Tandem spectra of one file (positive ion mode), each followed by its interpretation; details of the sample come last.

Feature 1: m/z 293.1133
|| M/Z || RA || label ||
|| 247.1080 || 100 || C13H15N2O3+ ||
|| 136.0758 || 63 || C8H10NO+ ||
|| 293.1135 || 30 || precursor ||
|| 275.1028 || 30 || C14H15N2O4+ ||
|| 107.0493 || 22 || C7H7O+ ||
|| 202.0863 || 10 || C12H12NO2+ ||
|| 248.1115 || 7 ||  ||
|| 153.0660 || 7 || C7H9N2O2+ ||
|| 130.0652 || 7 || C9H8N+ ||
|| 201.1023 || 6 || C12H13N2O+ ||
|| 247.1554 || 5 ||  ||
|| 137.0792 || 3 ||  ||
|| 219.9933 || 3 ||  ||
|| 116.0707 || 3 ||  ||
|| 183.1129 || 2 ||  ||
|| 129.1023 || 2 ||  ||
|| 275.1390 || 2 ||  ||
|| 219.1129 || 2 ||  ||
|| 182.0813 || 2 ||  ||
|| 276.1080 || 2 ||  ||
|| 249.0871 || 2 ||  ||
|| 261.0198 || 2 ||  ||
Identity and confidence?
Ion C14H17N2O5+, likely [M+H]+ of C14H16N2O5; structure open. Class: Carboxylic acids and derivatives. Retention 0.6 min.
Ranked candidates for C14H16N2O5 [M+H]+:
  O=C(O)CCC1NC(=O)C(Cc2ccc(O)cc2)NC1=O (in silico) 0.17
  none of these 0.83

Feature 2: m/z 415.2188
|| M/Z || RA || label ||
|| 171.0766 || 100 || C7H11N2O3+ ||
|| 284.1607 || 72 || C13H22N3O4+ ||
|| 245.1135 || 29 || C10H17N2O5+ ||
|| 256.1657 || 14 || C12H22N3O3+ ||
|| 132.0656 || 14 || C5H10NO3+ ||
|| 302.1348 || 13 || C12H20N3O6+ ||
|| 245.1496 || 10 || C11H21N2O4+ ||
|| 415.2197 || 10 || precursor ||
|| 116.0707 || 8 || C5H10NO2+ ||
|| 371.2407 || 7 ||  ||
|| 143.0816 || 7 || C6H11N2O2+ ||
|| 173.0923 || 6 || C7H13N2O3+ ||
|| 285.1640 || 6 ||  ||
|| 155.0817 || 6 || C7H11N2O2+ ||
|| 171.1129 || 5 || C8H15N2O2+ ||
|| 244.1295 || 5 || C10H18N3O4+ ||
|| 281.1134 || 5 || C13H17N2O5+ ||
|| 147.0765 || 5 || C5H11N2O3+ ||
|| 187.1079 || 4 || C8H15N2O3+ ||
|| 215.1391 || 4 ||  ||
|| 183.1494 || 4 ||  ||
|| 172.0799 || 4 ||  ||
Annotation?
Ion C18H31N4O7+, likely [M+H]+ of C18H30N4O7; structure open. Retention 1.2 min.

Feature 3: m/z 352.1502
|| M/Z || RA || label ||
|| 120.0809 || 100 || C8H10N+ ||
|| 191.1180 || 94 || C11H15N2O+ ||
|| 205.0820 || 13 || C7H13N2O5+ ||
|| 219.1130 || 13 || C12H15N2O2+ ||
|| 148.0605 || 9 || C5H10NO4+ ||
|| 281.1132 || 7 || C13H17N2O5+ ||
|| 205.0969 || 7 || C11H13N2O2+ ||
|| 192.1215 || 6 ||  ||
|| 177.1024 || 5 || C10H13N2O+ ||
|| 121.0842 || 4 ||  ||
|| 352.1501 || 4 || precursor ||
|| 170.0600 || 3 ||  ||
|| 187.0714 || 3 ||  ||
|| 136.0758 || 3 ||  ||
|| 130.0500 || 2 ||  ||
|| 166.0534 || 2 ||  ||
|| 335.1073 || 2 ||  ||
|| 129.1021 || 2 ||  ||
|| 170.0450 || 2 ||  ||
|| 102.0550 || 1 ||  ||
|| 159.0917 || 1 ||  ||
|| 271.1080 || 1 ||  ||
Annotation?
Ion C16H22N3O6+, likely [M+H]+ of C16H21N3O6; structure open. Retention 0.8 min.

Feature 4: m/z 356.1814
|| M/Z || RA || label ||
|| 209.1286 || 100 || C11H17N2O2+ ||
|| 153.1388 || 78 || C9H17N2+ ||
|| 181.1337 || 72 || C10H17N2O+ ||
|| 356.1816 || 48 || precursor ||
|| 129.1023 || 37 || C6H13N2O+ ||
|| 259.1291 || 34 || C11H19N2O5+ ||
|| 240.1344 || 30 || C11H18N3O3+ ||
|| 224.0780 || 27 ||  ||
|| 232.1447 || 19 || C13H18N3O+ ||
|| 258.1451 || 10 || C11H20N3O4+ ||
|| 160.0606 || 8 || C6H10NO4+ ||
|| 222.1239 || 7 || C11H16N3O2+ ||
|| 147.1129 || 7 || C6H15N2O2+ ||
|| 223.0714 || 7 || C10H11N2O4+ ||
|| 130.0863 || 6 || C6H12NO2+ ||
|| 276.1349 || 6 || C14H18N3O3+ ||
|| 210.1322 || 5 ||  ||
|| 244.1295 || 5 || C10H18N3O4+ ||
|| 115.0867 || 5 || C5H11N2O+ ||
|| 116.0707 || 5 || C5H10NO2+ ||
|| 338.1355 || 4 ||  ||
|| 338.1702 || 4 ||  ||
Which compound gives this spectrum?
Ion C16H26N3O6+, likely [M+H]+ of C16H25N3O6; structure open. Retention 0.6 min.

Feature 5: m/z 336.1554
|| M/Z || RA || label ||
|| 132.0656 || 100 || C5H10NO3+ ||
|| 177.1024 || 48 || C10H13N2O+ ||
|| 120.0809 || 18 || C8H10N+ ||
|| 205.0973 || 5 || C11H13N2O2+ ||
|| 133.0689 || 3 ||  ||
|| 178.1057 || 3 ||  ||
Best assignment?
Ion C16H22N3O5+, likely [M+H]+ of C16H21N3O5; structure open. Retention 1.2 min.
Ranked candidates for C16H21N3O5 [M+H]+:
  NCC(=O)NC(Cc1ccccc1)C(=O)N1CC(O)CC1C(=O)O (in silico) 0.13
  NC(Cc1ccccc1)C(=O)NCC(=O)N1CC(O)CC1C(=O)O (in silico) 0.08
  none of these 0.79

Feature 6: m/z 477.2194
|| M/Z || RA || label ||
|| 229.1186 || 100 || C10H17N2O4+ ||
|| 231.0978 || 78 || C9H15N2O5+ ||
|| 203.1027 || 65 || C8H15N2O4+ ||
|| 183.1129 || 23 || C9H15N2O2+ ||
|| 129.1023 || 17 || C6H13N2O+ ||
|| 247.1290 || 15 || C10H19N2O5+ ||
|| 360.1404 || 14 || C14H22N3O8+ ||
|| 118.0863 || 11 || C5H12NO2+ ||
|| 185.0923 || 9 || C8H13N2O3+ ||
|| 168.0657 || 9 || C8H10NO3+ ||
|| 245.0772 || 9 || C9H13N2O6+ ||
|| 102.0550 || 7 || C4H8NO2+ ||
|| 259.0926 || 7 || C10H15N2O6+ ||
|| 140.0707 || 7 || C7H10NO2+ ||
|| 211.1078 || 6 || C10H15N2O3+ ||
|| 270.1457 || 6 || C12H20N3O4+ ||
|| 201.1236 || 5 || C9H17N2O3+ ||
|| 213.0871 || 5 || C9H13N2O4+ ||
|| 342.1299 || 5 || C14H20N3O7+ ||
|| 241.0822 || 5 || C10H13N2O5+ ||
|| 148.0605 || 5 || C5H10NO4+ ||
|| 217.0819 || 5 || C8H13N2O5+ ||
Which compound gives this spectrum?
Ion C19H33N4O10+, likely [M+H]+ of C19H32N4O10; structure open. Retention 0.6 min.

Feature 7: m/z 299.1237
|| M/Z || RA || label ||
|| 253.1184 || 100 || C12H17N2O4+ ||
|| 235.1079 || 43 || C12H15N2O3+ ||
|| 299.1239 || 19 || precursor ||
|| 201.1234 || 14 || C9H17N2O3+ ||
|| 187.1078 || 12 || C8H15N2O3+ ||
|| 186.0738 || 9 ||  ||
|| 254.1221 || 7 ||  ||
|| 217.0973 || 5 || C12H13N2O2+ ||
|| 191.1180 || 5 || C11H15N2O+ ||
|| 208.0967 || 5 || C11H14NO3+ ||
|| 173.1286 || 4 ||  ||
|| 202.0863 || 4 ||  ||
|| 236.1116 || 3 ||  ||
|| 183.1494 || 3 ||  ||
|| 116.0707 || 2 ||  ||
|| 211.1439 || 2 ||  ||
|| 224.0917 || 2 ||  ||
|| 115.0867 || 2 ||  ||
|| 281.1134 || 2 ||  ||
|| 190.0864 || 2 ||  ||
|| 282.0977 || 2 ||  ||
|| 263.1011 || 2 ||  ||
What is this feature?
Ion C13H19N2O6+, likely [M+H]+ of C13H18N2O6; structure open. Retention 0.7 min.

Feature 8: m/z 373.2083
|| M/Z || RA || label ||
|| 132.0656 || 100 || C5H10NO3+ ||
|| 242.1501 || 10 || C11H20N3O3+ ||
|| 116.0707 || 10 || C5H10NO2+ ||
|| 245.1498 || 8 || C11H21N2O4+ ||
|| 197.1286 || 8 || C10H17N2O2+ ||
|| 173.0922 || 7 || C7H13N2O3+ ||
|| 171.1493 || 6 || C9H19N2O+ ||
|| 199.1806 || 6 || C11H23N2O+ ||
|| 129.1024 || 4 || C6H13N2O+ ||
|| 199.1443 || 4 ||  ||
|| 174.0955 || 4 ||  ||
|| 333.0400 || 3 ||  ||
|| 147.1130 || 3 ||  ||
|| 310.1586 || 3 ||  ||
|| 215.1393 || 3 ||  ||
|| 180.0656 || 3 ||  ||
|| 159.0765 || 3 ||  ||
|| 246.1810 || 3 ||  ||
|| 133.0689 || 3 ||  ||
|| 225.0874 || 3 ||  ||
|| 175.1077 || 3 ||  ||
|| 263.1024 || 3 ||  ||
Best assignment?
Ion C16H29N4O6+, likely [M+H]+ of C16H28N4O6; structure open. Retention 1.1 min.

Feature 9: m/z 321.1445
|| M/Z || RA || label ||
|| 112.0758 || 100 || C6H10NO+ ||
|| 321.1447 || 49 || precursor ||
|| 173.1286 || 27 || C8H17N2O2+ ||
|| 224.0920 || 19 || C11H14NO4+ ||
|| 275.1391 || 13 || C15H19N2O3+ ||
|| 304.1295 || 10 ||  ||
|| 124.0758 || 8 || C7H10NO+ ||
|| 188.0007 || 7 ||  ||
|| 201.1234 || 6 || C9H17N2O3+ ||
|| 110.0715 || 5 ||  ||
|| 303.1328 || 5 ||  ||
|| 174.1320 || 5 ||  ||
|| 116.0707 || 4 || C5H10NO2+ ||
|| 120.0809 || 4 ||  ||
|| 130.0864 || 4 ||  ||
|| 261.1235 || 4 ||  ||
|| 113.0791 || 4 ||  ||
|| 260.1389 || 4 ||  ||
|| 129.1023 || 3 ||  ||
|| 236.0925 || 3 ||  ||
|| 162.0914 || 3 ||  ||
|| 202.0968 || 2 ||  ||
Best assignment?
Ion C16H21N2O5+, likely [M+H]+ of C16H20N2O5; structure open. Retention 0.6 min.

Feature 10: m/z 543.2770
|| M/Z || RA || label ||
|| 327.2029 || 100 ||  ||
|| 189.0871 || 79 || C7H13N2O4+ ||
|| 355.1980 || 58 ||  ||
|| 242.1137 || 46 || C10H16N3O4+ ||
|| 284.1609 || 44 || C13H22N3O4+ ||
|| 185.0923 || 16 || C8H13N2O3+ ||
|| 171.0766 || 12 || C7H11N2O3+ ||
|| 256.1659 || 12 || C12H22N3O3+ ||
|| 328.2059 || 7 ||  ||
|| 157.0972 || 7 || C7H13N2O2+ ||
|| 499.2987 || 6 ||  ||
|| 143.1182 || 6 || C7H15N2O+ ||
|| 356.2003 || 4 ||  ||
|| 302.1713 || 4 || C13H24N3O5+ ||
|| 155.0816 || 4 || C7H11N2O2+ ||
|| 245.1134 || 4 ||  ||
|| 190.0905 || 4 ||  ||
|| 472.2395 || 4 ||  ||
|| 285.1636 || 3 ||  ||
|| 440.2509 || 3 ||  ||
|| 116.0707 || 3 ||  ||
|| 147.0764 || 3 ||  ||
Identity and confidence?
Ion C23H39N6O9+, likely [M+H]+ of C23H38N6O9; structure open. Retention 1.2 min.

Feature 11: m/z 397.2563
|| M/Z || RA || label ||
|| 397.2562 || 100 || precursor ||
|| 314.1825 || 18 || C13H24N5O4+ ||
|| 380.2295 || 9 || C18H30N5O4+ ||
|| 175.1191 || 8 || C6H15N4O2+ ||
|| 195.1494 || 6 || C11H19N2O+ ||
|| 223.1445 || 6 || C12H19N2O2+ ||
|| 379.2452 || 3 || C18H31N6O3+ ||
|| 167.1544 || 2 || C10H19N2+ ||
|| 187.1191 || 2 || C7H15N4O2+ ||
|| 189.0870 || 2 || C7H13N2O4+ ||
|| 120.0808 || 2 || C8H10N+ ||
|| 112.0870 || 1 || C5H10N3+ ||
|| 136.0757 || 1 || C8H10NO+ ||
|| 217.0824 || 1 ||  ||
|| 116.0706 || 1 || C5H10NO2+ ||
|| 110.0713 || 1 || C5H8N3+ ||
|| 379.1492 || 1 ||  ||
|| 337.2238 || 1 || C17H29N4O3+ ||
|| 315.1857 || 1 ||  ||
|| 129.1024 || 1 || C6H13N2O+ ||
|| 156.0770 || 1 || C6H10N3O2+ ||
|| 355.2345 || 1 || C17H31N4O4+ ||
What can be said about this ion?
Ion C18H33N6O4+, likely [M+H]+ of C18H32N6O4; structure open. Retention 0.7 min.

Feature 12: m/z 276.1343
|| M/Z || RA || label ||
|| 259.1078 || 100 || C14H15N2O3+ ||
|| 231.1129 || 99 || C13H15N2O2+ ||
|| 120.0808 || 57 || C8H10N+ ||
|| 186.0913 || 8 || C12H12NO+ ||
|| 260.1113 || 7 ||  ||
|| 232.1165 || 5 ||  ||
|| 234.9567 || 5 ||  ||
|| 188.0707 || 4 ||  ||
|| 259.1436 || 3 ||  ||
|| 260.0221 || 2 ||  ||
|| 115.0754 || 2 ||  ||
|| 191.0816 || 2 ||  ||
|| 203.1178 || 2 ||  ||
|| 121.0841 || 1 ||  ||
|| 154.9903 || 1 ||  ||
|| 212.0919 || 1 ||  ||
|| 230.1031 || 1 ||  ||
|| 129.1021 || 1 ||  ||
|| 276.1343 || 1 || precursor ||
|| 155.1067 || 1 ||  ||
|| 241.0973 || 1 ||  ||
|| 162.0762 || 1 ||  ||
Which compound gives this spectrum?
The ion is C14H18N3O3+. Class: Carboxylic acids and derivatives. Retention 1.3 min.
Ranked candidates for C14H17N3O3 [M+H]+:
  Cyclo(S-Phe-S-Gln), NC(=O)CCC1NC(=O)C(Cc2ccccc2)NC1=O 0.30
  none of these 0.70

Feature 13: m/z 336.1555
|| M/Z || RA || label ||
|| 189.0870 || 100 || C7H13N2O4+ ||
|| 132.0656 || 21 || C5H10NO3+ ||
|| 120.0809 || 19 || C8H10N+ ||
|| 177.1023 || 10 || C10H13N2O+ ||
|| 233.1286 || 10 || C13H17N2O2+ ||
|| 261.1235 || 9 || C14H17N2O3+ ||
|| 336.1560 || 8 || precursor ||
|| 190.0906 || 4 ||  ||
|| 136.0758 || 2 ||  ||
|| 205.0970 || 1 ||  ||
|| 142.0498 || 1 ||  ||
|| 114.0550 || 1 ||  ||
|| 121.0841 || 1 ||  ||
What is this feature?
Ion C16H22N3O5+, likely [M+H]+ of C16H21N3O5; structure open. Class: Carboxylic acids and derivatives. Retention 0.8 min.
Ranked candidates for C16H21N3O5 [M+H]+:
  NC(Cc1ccccc1)C(=O)NCC(=O)N1CC(O)CC1C(=O)O (in silico) 0.14
  NC(Cc1ccccc1)C(=O)N1CC(O)CC1C(=O)NCC(=O)O (in silico) 0.06
  none of these 0.80

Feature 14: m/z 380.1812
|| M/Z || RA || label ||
|| 219.1493 || 100 || C13H19N2O+ ||
|| 120.0808 || 94 || C8H10N+ ||
|| 281.1133 || 31 || C13H17N2O5+ ||
|| 267.0952 || 20 ||  ||
|| 247.1442 || 14 || C14H19N2O2+ ||
|| 220.1530 || 7 ||  ||
|| 121.0842 || 5 ||  ||
|| 201.1232 || 2 ||  ||
|| 282.1162 || 2 ||  ||
|| 129.1023 || 2 ||  ||
|| 116.0707 || 1 ||  ||
|| 248.1476 || 1 ||  ||
|| 134.0448 || 1 ||  ||
|| 266.1113 || 1 ||  ||
|| 380.1799 || 1 || precursor ||
|| 249.0977 || 1 ||  ||
|| 102.0549 || 1 ||  ||
|| 202.1271 || 1 ||  ||
What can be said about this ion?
Ion C18H26N3O6+, likely [M+H]+ of C18H25N3O6; structure open. Retention 1.4 min.
Ranked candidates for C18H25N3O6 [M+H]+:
  Phe-Val-Asp, CC(C)C(NC(=O)C(N)Cc1ccccc1)C(=O)NC(CC(=O)O)C(=O)O 0.19
  Val-Phe-Asp, CC(C)C(N)C(=O)NC(Cc1ccccc1)C(=O)NC(CC(=O)O)C(=O)O 0.03
  none of these 0.78

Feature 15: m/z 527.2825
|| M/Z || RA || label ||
|| 414.1986 || 100 || C17H28N5O7+ ||
|| 527.2825 || 59 || precursor ||
|| 244.1294 || 48 || C10H18N3O4+ ||
|| 339.1666 || 23 || C15H23N4O5+ ||
|| 155.0816 || 22 || C7H11N2O2+ ||
|| 301.1508 || 20 || C12H21N4O5+ ||
|| 226.1188 || 14 || C10H16N3O3+ ||
|| 415.2025 || 11 ||  ||
|| 127.0867 || 11 || C6H11N2O+ ||
|| 227.1392 || 10 || C11H19N2O3+ ||
|| 199.1444 || 7 || C10H19N2O2+ ||
|| 311.1721 || 7 || C14H23N4O4+ ||
|| 268.1296 || 6 || C12H18N3O4+ ||
|| 169.0974 || 6 || C8H13N2O2+ ||
|| 286.1398 || 5 || C12H20N3O5+ ||
|| 171.0765 || 5 || C7H11N2O3+ ||
|| 142.0500 || 4 ||  ||
|| 424.2561 || 4 ||  ||
|| 110.0714 || 4 ||  ||
|| 189.0873 || 3 ||  ||
|| 452.2512 || 3 ||  ||
|| 116.0707 || 3 ||  ||
What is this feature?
The ion is C23H39N6O8+. Another ion of the same compound would help confirm this. Retention 1.2 min.

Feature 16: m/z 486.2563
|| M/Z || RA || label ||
|| 227.1028 || 100 || C10H15N2O4+ ||
|| 101.0711 || 95 || C4H9N2O+ ||
|| 226.1188 || 80 || C10H16N3O3+ ||
|| 243.1341 || 69 || C11H19N2O4+ ||
|| 215.1393 || 46 || C10H19N2O3+ ||
|| 371.1930 || 24 || C16H27N4O6+ ||
|| 116.0707 || 23 || C5H10NO2+ ||
|| 258.1086 || 23 || C10H16N3O5+ ||
|| 327.2029 || 19 ||  ||
|| 240.0981 || 18 || C10H14N3O4+ ||
|| 486.2630 || 17 ||  ||
|| 244.1282 || 16 ||  ||
|| 443.2611 || 13 ||  ||
|| 355.1976 || 12 || C16H27N4O5+ ||
|| 129.1022 || 11 || C6H13N2O+ ||
|| 242.1138 || 11 || C10H16N3O4+ ||
|| 357.2509 || 9 || C17H33N4O4+ ||
|| 284.1607 || 9 || C13H22N3O4+ ||
|| 209.0923 || 8 || C10H13N2O3+ ||
|| 187.1076 || 7 || C8H15N2O3+ ||
|| 260.1608 || 6 || C11H22N3O4+ ||
|| 228.1065 || 6 ||  ||
Which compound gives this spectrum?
Ion C21H36N5O8+, likely [M+H]+ of C21H35N5O8; structure open. Retention 1.1 min.

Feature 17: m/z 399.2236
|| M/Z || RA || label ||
|| 229.1185 || 100 || C10H17N2O4+ ||
|| 286.1399 || 18 || C12H20N3O5+ ||
|| 155.0816 || 12 || C7H11N2O2+ ||
|| 132.0656 || 8 || C5H10NO3+ ||
|| 230.1222 || 6 ||  ||
|| 127.0867 || 5 || C6H11N2O+ ||
|| 268.1656 || 3 ||  ||
|| 171.1130 || 2 ||  ||
|| 116.0707 || 1 ||  ||
|| 287.1440 || 1 ||  ||
What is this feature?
Ion C18H31N4O6+, likely [M+H]+ of C18H30N4O6; structure open. Retention 1.1 min.

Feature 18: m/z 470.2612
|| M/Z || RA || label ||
|| 357.1771 || 100 || C15H25N4O6+ ||
|| 187.1078 || 83 || C8H15N2O3+ ||
|| 470.2610 || 49 || precursor ||
|| 244.1294 || 27 || C10H18N3O4+ ||
|| 155.0817 || 20 || C7H11N2O2+ ||
|| 227.1390 || 16 || C11H19N2O3+ ||
|| 358.1803 || 13 ||  ||
|| 199.1441 || 10 || C10H19N2O2+ ||
|| 171.0766 || 9 || C7H11N2O3+ ||
|| 127.0867 || 8 || C6H11N2O+ ||
|| 286.1398 || 7 || C12H20N3O5+ ||
|| 156.0768 || 6 || C6H10N3O2+ ||
|| 116.0706 || 6 || C5H10NO2+ ||
|| 110.0713 || 4 || C5H8N3+ ||
|| 340.1142 || 4 || C14H18N3O7+ ||
|| 173.0922 || 4 ||  ||
|| 188.1112 || 4 ||  ||
|| 284.1602 || 4 ||  ||
|| 142.0498 || 4 ||  ||
|| 129.1022 || 3 ||  ||
|| 267.1091 || 3 ||  ||
|| 316.1400 || 3 ||  ||
What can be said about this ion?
Ion C21H36N5O7+, likely [M+H]+ of C21H35N5O7; structure open. Retention 1.3 min.

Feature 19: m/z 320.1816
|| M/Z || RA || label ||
|| 173.1286 || 100 || C8H17N2O2+ ||
|| 161.0922 || 28 || C6H13N2O3+ ||
|| 189.0871 || 26 || C7H13N2O4+ ||
|| 219.1341 || 17 || C9H19N2O4+ ||
|| 201.1234 || 16 || C9H17N2O3+ ||
|| 302.1716 || 13 || C13H24N3O5+ ||
|| 249.0395 || 10 ||  ||
|| 258.1450 || 10 || C11H20N3O4+ ||
|| 132.1020 || 8 || C6H14NO2+ ||
|| 143.1180 || 8 || C7H15N2O+ ||
|| 143.0817 || 7 || C6H11N2O2+ ||
|| 215.1392 || 6 || C10H19N2O3+ ||
|| 116.0706 || 5 || C5H10NO2+ ||
|| 267.0500 || 5 ||  ||
|| 221.0447 || 5 ||  ||
|| 120.0656 || 4 ||  ||
|| 174.1320 || 4 ||  ||
|| 171.0766 || 3 ||  ||
|| 303.0974 || 3 ||  ||
|| 217.0820 || 3 ||  ||
|| 145.0608 || 3 ||  ||
|| 144.1020 || 2 ||  ||
Best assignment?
Ion C13H26N3O6+, likely [M+H]+ of C13H25N3O6; structure open. Retention 0.9 min.

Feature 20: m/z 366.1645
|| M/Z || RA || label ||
|| 191.1180 || 100 || C11H15N2O+ ||
|| 120.0809 || 67 || C8H10N+ ||
|| 148.0605 || 23 || C5H10NO4+ ||
|| 219.1130 || 16 || C12H15N2O2+ ||
|| 235.0828 || 12 ||  ||
|| 295.1291 || 10 || C14H19N2O5+ ||
|| 192.1214 || 5 ||  ||
|| 326.0801 || 5 ||  ||
|| 130.0500 || 5 || C5H8NO3+ ||
|| 116.0707 || 3 ||  ||
|| 229.0973 || 3 ||  ||
|| 216.0657 || 3 ||  ||
|| 121.0842 || 3 ||  ||
|| 253.0931 || 2 ||  ||
|| 324.0648 || 2 ||  ||
|| 156.0767 || 2 ||  ||
|| 223.1083 || 2 ||  ||
|| 262.0713 || 2 ||  ||
|| 251.1501 || 2 ||  ||
|| 223.1553 || 2 ||  ||
|| 102.0551 || 2 ||  ||
|| 130.0864 || 2 ||  ||
Annotation?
Ion C17H24N3O6+, likely [M+H]+ of C17H23N3O6; structure open. Retention 0.9 min.
Ranked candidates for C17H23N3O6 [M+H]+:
  Ala-Phe-Glu, CC(N)C(=O)NC(Cc1ccccc1)C(=O)NC(CCC(=O)O)C(=O)O 0.13
  Phe-Ala-Glu, CC(NC(=O)C(N)Cc1ccccc1)C(=O)NC(CCC(=O)O)C(=O)O 0.07
  none of these 0.80

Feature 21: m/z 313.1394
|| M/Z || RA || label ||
|| 267.1342 || 100 || C13H19N2O4+ ||
|| 249.1236 || 51 || C13H17N2O3+ ||
|| 313.1396 || 29 || precursor ||
|| 169.1337 || 12 || C9H17N2O+ ||
|| 222.1127 || 12 || C12H16NO3+ ||
|| 231.1131 || 10 || C13H15N2O2+ ||
|| 138.0915 || 8 || C8H12NO+ ||
|| 197.1287 || 7 || C10H17N2O2+ ||
|| 116.0707 || 7 || C5H10NO2+ ||
|| 205.1338 || 6 || C12H17N2O+ ||
|| 268.1379 || 6 ||  ||
|| 166.0864 || 5 || C9H12NO2+ ||
|| 268.1656 || 4 ||  ||
|| 215.1392 || 3 ||  ||
|| 175.0866 || 3 ||  ||
|| 171.1492 || 3 ||  ||
|| 250.1271 || 3 ||  ||
|| 188.1070 || 3 ||  ||
|| 170.1370 || 3 ||  ||
|| 271.1293 || 2 ||  ||
|| 295.1294 || 2 ||  ||
|| 176.1075 || 2 ||  ||
Which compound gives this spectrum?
Ion C14H21N2O6+, likely [M+H]+ of C14H20N2O6; structure open. Retention 1.2 min.

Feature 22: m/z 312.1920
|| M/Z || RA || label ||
|| 169.1336 || 100 || C9H17N2O+ ||
|| 197.1285 || 61 || C10H17N2O2+ ||
|| 116.0707 || 25 || C5H10NO2+ ||
|| 170.1369 || 5 ||  ||
|| 215.1392 || 5 || C10H19N2O3+ ||
|| 312.1918 || 3 || precursor ||
|| 180.0881 || 3 ||  ||
|| 198.1321 || 3 ||  ||
|| 267.1340 || 2 ||  ||
|| 156.0769 || 1 ||  ||
|| 213.1234 || 1 ||  ||
Which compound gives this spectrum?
The ion is C15H26N3O4+. Class: Carboxylic acids and derivatives. Retention 0.8 min.

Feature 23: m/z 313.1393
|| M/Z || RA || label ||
|| 267.1341 || 100 || C13H19N2O4+ ||
|| 313.1393 || 32 || precursor ||
|| 249.1235 || 28 || C13H17N2O3+ ||
|| 188.1071 || 27 || C12H14NO+ ||
|| 295.1291 || 15 || C14H19N2O5+ ||
|| 180.0881 || 11 ||  ||
|| 268.1376 || 6 ||  ||
|| 277.1184 || 5 || C14H17N2O4+ ||
|| 231.1131 || 5 || C13H15N2O2+ ||
|| 156.0769 || 4 ||  ||
|| 222.1125 || 4 ||  ||
|| 166.0534 || 3 ||  ||
|| 110.0714 || 2 ||  ||
|| 157.0805 || 2 ||  ||
|| 213.1232 || 2 ||  ||
|| 120.0810 || 2 ||  ||
|| 215.1390 || 2 ||  ||
|| 132.1021 || 2 ||  ||
|| 232.0969 || 2 ||  ||
|| 204.1020 || 2 ||  ||
|| 160.0759 || 2 ||  ||
|| 181.0917 || 2 ||  ||
Identity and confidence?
Ion C14H21N2O6+, likely [M+H]+ of C14H20N2O6; structure open. Retention 0.7 min.

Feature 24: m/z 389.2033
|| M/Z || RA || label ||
|| 129.1023 || 100 || C6H13N2O+ ||
|| 240.0981 || 96 || C10H14N3O4+ ||
|| 132.1020 || 81 || C6H14NO2+ ||
|| 371.1929 || 53 || C16H27N4O6+ ||
|| 212.1031 || 49 || C9H14N3O3+ ||
|| 129.0659 || 46 || C5H9N2O2+ ||
|| 243.1340 || 31 || C11H19N2O4+ ||
|| 241.0820 || 27 || C10H13N2O5+ ||
|| 258.1089 || 24 || C10H16N3O5+ ||
|| 102.0550 || 22 || C4H8NO2+ ||
|| 195.0766 || 21 || C9H11N2O3+ ||
|| 213.0870 || 14 || C9H13N2O4+ ||
|| 223.0718 || 13 ||  ||
|| 132.0656 || 12 || C5H10NO3+ ||
|| 116.0707 || 12 || C5H10NO2+ ||
|| 276.1557 || 12 || C11H22N3O5+ ||
|| 260.1971 || 11 || C12H26N3O3+ ||
|| 147.0764 || 10 || C5H11N2O3+ ||
|| 187.1080 || 10 || C8H15N2O3+ ||
|| 354.1659 || 10 || C16H24N3O6+ ||
|| 230.1137 || 10 || C9H16N3O4+ ||
|| 201.0869 || 10 || C8H13N2O4+ ||
What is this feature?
Ion C16H29N4O7+, likely [M+H]+ of C16H28N4O7; structure open. Retention 1.0 min.

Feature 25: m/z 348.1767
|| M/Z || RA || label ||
|| 189.0871 || 100 || C7H13N2O4+ ||
|| 217.0821 || 97 || C8H13N2O5+ ||
|| 247.1290 || 50 || C10H19N2O5+ ||
|| 171.0765 || 43 || C7H11N2O3+ ||
|| 132.1020 || 25 || C6H14NO2+ ||
|| 201.1234 || 19 || C9H17N2O3+ ||
|| 144.0656 || 16 || C6H10NO3+ ||
|| 129.0659 || 13 || C5H9N2O2+ ||
|| 199.0715 || 11 || C8H11N2O4+ ||
|| 154.0499 || 11 || C7H8NO3+ ||
|| 284.1604 || 9 || C13H22N3O4+ ||
|| 126.0550 || 8 || C6H8NO2+ ||
|| 330.1660 || 8 || C14H24N3O6+ ||
|| 348.1764 || 7 || precursor ||
|| 145.0972 || 7 || C6H13N2O2+ ||
|| 243.1342 || 7 || C11H19N2O4+ ||
|| 257.1495 || 5 || C12H21N2O4+ ||
|| 116.0707 || 5 || C5H10NO2+ ||
|| 210.0760 || 5 ||  ||
|| 229.1185 || 5 || C10H17N2O4+ ||
|| 235.0929 || 5 || C8H15N2O6+ ||
|| 173.0558 || 4 || C6H9N2O4+ ||
Which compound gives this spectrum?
Ion C14H26N3O7+, likely [M+H]+ of C14H25N3O7; structure open. Retention 1.0 min.

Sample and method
Source: Streptomyces sp. YR375
Instrument: Q Exactive
This injection: strain: Streptomyces sp. YR375; material: culture supernatant; medium: R2A; extract: methanol-water (1:1); method: C18 reverse phase, positive mode, Q Exactive
Data set: Populus trees 153 microbial isolates
Keywords: Populus tree, Plant-microbiome
